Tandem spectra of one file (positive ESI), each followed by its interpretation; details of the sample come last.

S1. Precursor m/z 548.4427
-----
83.0861, 15 C6H11+
149.0709, 20 C8H9N2O+
167.0814, 21 C8H11N2O2+
175.0501, 8 C9H7N2O2+
309.2784, 5 C20H37O2+
413.3159, 17
414.3190, 6
431.3265, 100 C26H43N2O3+
432.3297, 35
513.4048, 5 C32H53N2O3+
-----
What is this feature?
Likely formula C32H54N2O4 ([M+NH4]+, ion C32H58N3O4+). Estimated probability 0.92. Elutes at 8.3 min.

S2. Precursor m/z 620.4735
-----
81.0704, 16 C6H9+
89.0602, 8
95.0860, 18 C7H11+
103.0757, 39 C5H11O2+
109.1014, 9 C8H13+
147.1015, 10 C7H15O3+
307.2628, 100 C20H35O2+
308.2661, 25
309.2775, 7 C20H37O2+
620.4742, 5 C33H66NO9+ precursor
-----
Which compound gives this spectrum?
Likely formula C33H62O9 ([M+NH4]+, ion C33H66NO9+). Estimated probability 0.99. Elutes at 8.3 min.
Chance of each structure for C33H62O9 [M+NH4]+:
  CCCCCC=CCC=CCCCCCCCC(=O)OCCOCCOCCOCCOCCOCCOCCOC (in silico) (0.13)
  none of these (0.87)

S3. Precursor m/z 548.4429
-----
83.0861, 11 C6H11+
103.0758, 11 C5H11O2+
149.0709, 16 C8H9N2O+
167.0815, 33 C8H11N2O2+
387.3369, 6 C25H43N2O+
413.3161, 15
414.3191, 6
431.3267, 100 C26H43N2O3+
432.3299, 35
513.4055, 5 C32H53N2O3+
-----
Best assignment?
Likely formula C32H54N2O4 ([M+NH4]+, ion C32H58N3O4+). Estimated probability 0.91. Elutes at 8.7 min.

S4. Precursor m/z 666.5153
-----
91.0579, 10
103.0757, 26 C5H11O2+
147.1015, 7 C7H15O3+
285.0094, 10
309.2785, 100 C20H37O2+
310.2818, 24
355.0695, 20
356.0702, 8
357.0677, 4
666.5146, 4 C35H72NO10+ precursor
-----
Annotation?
Likely formula C35H68O10 ([M+NH4]+, ion C35H72NO10+). Class: Fatty Acyls. Estimated probability 0.99. Elutes at 8.7 min.
Chance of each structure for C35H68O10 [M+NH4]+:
  CCCCCCCCC=CCCCCCCCC(=O)OCCOCCOCCOCCOCCOCCOCCOCCOC (in silico) (0.14)
  none of these (0.86)

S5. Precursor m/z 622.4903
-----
103.0758, 18 C5H11O2+
147.1015, 5 C7H15O3+
309.2786, 100 C20H37O2+
310.2819, 25
-----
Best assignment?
Likely formula C33H64O9 ([M+NH4]+, ion C33H68NO9+). Class: Fatty Acyls. Estimated probability 0.99. Elutes at 8.8 min.
Chance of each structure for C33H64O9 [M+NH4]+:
  CCCCCCCCC=CCCCCCCCC(=O)OCCOCCOCCOCCOCCOCCOCCOC (in silico) (0.17)
  none of these (0.83)

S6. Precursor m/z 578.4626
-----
103.0758, 15 C5H11O2+
309.2787, 100 C20H37O2+
310.2820, 25
-----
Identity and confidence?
Likely formula C31H60O8 ([M+NH4]+, ion C31H64NO8+). Class: Fatty Acyls. Estimated probability 0.99. Elutes at 8.9 min.
Chance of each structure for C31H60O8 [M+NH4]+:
  CCCCCCCCC=CCCCCCCCC(=O)OCCOCCOCCOCCOCCOCCOC (in silico) (0.17)
  none of these (0.83)

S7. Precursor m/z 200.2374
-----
85.1017, 1 C6H13+
116.1436, 10 C7H18N+
117.1469, 1
200.2371, 100 C13H30N+ precursor
-----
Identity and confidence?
Ion formula C13H30N+; adduct and structure open. Class: Organonitrogen compounds. Estimated probability 1.00. Elutes at 9.3 min.

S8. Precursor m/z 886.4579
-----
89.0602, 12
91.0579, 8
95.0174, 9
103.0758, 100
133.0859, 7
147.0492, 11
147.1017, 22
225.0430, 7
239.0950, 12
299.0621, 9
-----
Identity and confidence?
Unassigned. Elutes at 9.8 min.

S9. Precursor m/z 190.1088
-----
80.0501, 15 C5H6N+
107.0608, 19 C6H7N2+
108.0561, 14 C5H6N3+
110.0716, 14 C5H8N3+
124.0871, 15 C6H10N3+
148.0868, 30 C8H10N3+
149.0821, 100 C7H9N4+
150.0890, 13
173.0819, 12
190.1082, 36 C9H12N5+ precursor
-----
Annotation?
Ion formula C9H12N5+; adduct and structure open. Estimated probability 0.97. Elutes at 10.1 min.

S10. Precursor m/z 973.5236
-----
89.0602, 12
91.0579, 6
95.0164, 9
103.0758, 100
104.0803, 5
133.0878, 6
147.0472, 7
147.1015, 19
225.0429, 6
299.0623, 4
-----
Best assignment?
Unknown. Elutes at 10.1 min.

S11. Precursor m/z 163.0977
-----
81.0453, 44 C4H5N2+
82.0531, 32
83.0609, 11 C4H7N2+
95.0608, 15 C5H7N2+
97.0764, 15 C5H9N2+
122.0715, 94 C6H8N3+
123.0792, 36
136.0869, 41 C7H10N3+
140.0818, 18
163.0977, 100 C8H11N4+ precursor
-----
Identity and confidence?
Ion formula C8H11N4+; adduct and structure open. Estimated probability 1.00. Elutes at 10.2 min.

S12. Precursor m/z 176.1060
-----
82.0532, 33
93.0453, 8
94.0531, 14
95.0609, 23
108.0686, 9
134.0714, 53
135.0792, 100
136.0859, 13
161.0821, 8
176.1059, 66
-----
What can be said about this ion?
No annotation. Elutes at 10.4 min.

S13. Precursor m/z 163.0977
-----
81.0453, 40 C4H5N2+
82.0531, 30
83.0609, 10 C4H7N2+
95.0608, 15 C5H7N2+
97.0765, 13 C5H9N2+
122.0715, 92 C6H8N3+
123.0791, 31
136.0869, 37 C7H10N3+
140.0818, 14
163.0977, 100 C8H11N4+ precursor
-----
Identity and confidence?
Ion formula C8H11N4+; adduct and structure open. Estimated probability 1.00. Elutes at 10.6 min.

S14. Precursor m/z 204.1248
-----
95.0610, 28 C5H7N2+
110.0717, 27 C5H8N3+
122.0716, 58 C6H8N3+
124.0873, 29 C6H10N3+
136.0869, 34 C7H10N3+
162.1048, 32 C9H12N3+
163.0978, 98 C8H11N4+
164.0952, 35 C7H10N5+
187.0983, 29 C10H11N4+
204.1243, 100 C10H14N5+ precursor
-----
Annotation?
Ion formula C10H14N5+; adduct and structure open. Estimated probability 1.00. Elutes at 10.7 min.

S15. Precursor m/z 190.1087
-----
80.0501, 16 C5H6N+
107.0607, 23 C6H7N2+
108.0561, 18 C5H6N3+
110.0717, 19 C5H8N3+
122.0715, 15 C6H8N3+
124.0871, 18 C6H10N3+
148.0868, 31 C8H10N3+
149.0821, 100 C7H9N4+
150.0890, 16
190.1085, 48 C9H12N5+ precursor
-----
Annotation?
Ion formula C9H12N5+; adduct and structure open. Estimated probability 0.97. Elutes at 10.7 min.

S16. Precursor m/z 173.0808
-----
83.0497, 22 C5H7O+
101.0601, 29 C5H9O2+
111.0443, 44 C6H7O2+
114.0916, 24
129.0547, 33 C6H9O3+
130.9665, 15
148.9770, 38
149.9404, 16
155.0702, 53
173.0807, 100
-----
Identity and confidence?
Ion formula C8H13O4+; adduct and structure open. May be an in-source fragment. Estimated probability 0.99. Elutes at 11.6 min.

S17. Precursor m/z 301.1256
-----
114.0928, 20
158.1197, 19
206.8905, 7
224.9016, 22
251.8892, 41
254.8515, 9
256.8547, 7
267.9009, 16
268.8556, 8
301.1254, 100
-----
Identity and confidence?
No annotation. Elutes at 11.6 min.

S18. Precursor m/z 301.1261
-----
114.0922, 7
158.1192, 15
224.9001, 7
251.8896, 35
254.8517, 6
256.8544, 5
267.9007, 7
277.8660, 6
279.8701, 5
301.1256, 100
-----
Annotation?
Not annotated. Elutes at 11.8 min.

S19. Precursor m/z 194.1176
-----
89.0602, 6
107.0495, 3 C7H7O+
135.0441, 54 C8H7O2+
136.0475, 5
141.9702, 5
142.9783, 8
149.9633, 4
170.9731, 13
188.9244, 5
194.1176, 100 C11H16NO2+ precursor
-----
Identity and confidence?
Ion formula C11H16NO2+; adduct and structure open. Estimated probability 0.90. Elutes at 11.9 min.

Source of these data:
Source: Homo sapiens
Acquired on: Q Exactive
Preparation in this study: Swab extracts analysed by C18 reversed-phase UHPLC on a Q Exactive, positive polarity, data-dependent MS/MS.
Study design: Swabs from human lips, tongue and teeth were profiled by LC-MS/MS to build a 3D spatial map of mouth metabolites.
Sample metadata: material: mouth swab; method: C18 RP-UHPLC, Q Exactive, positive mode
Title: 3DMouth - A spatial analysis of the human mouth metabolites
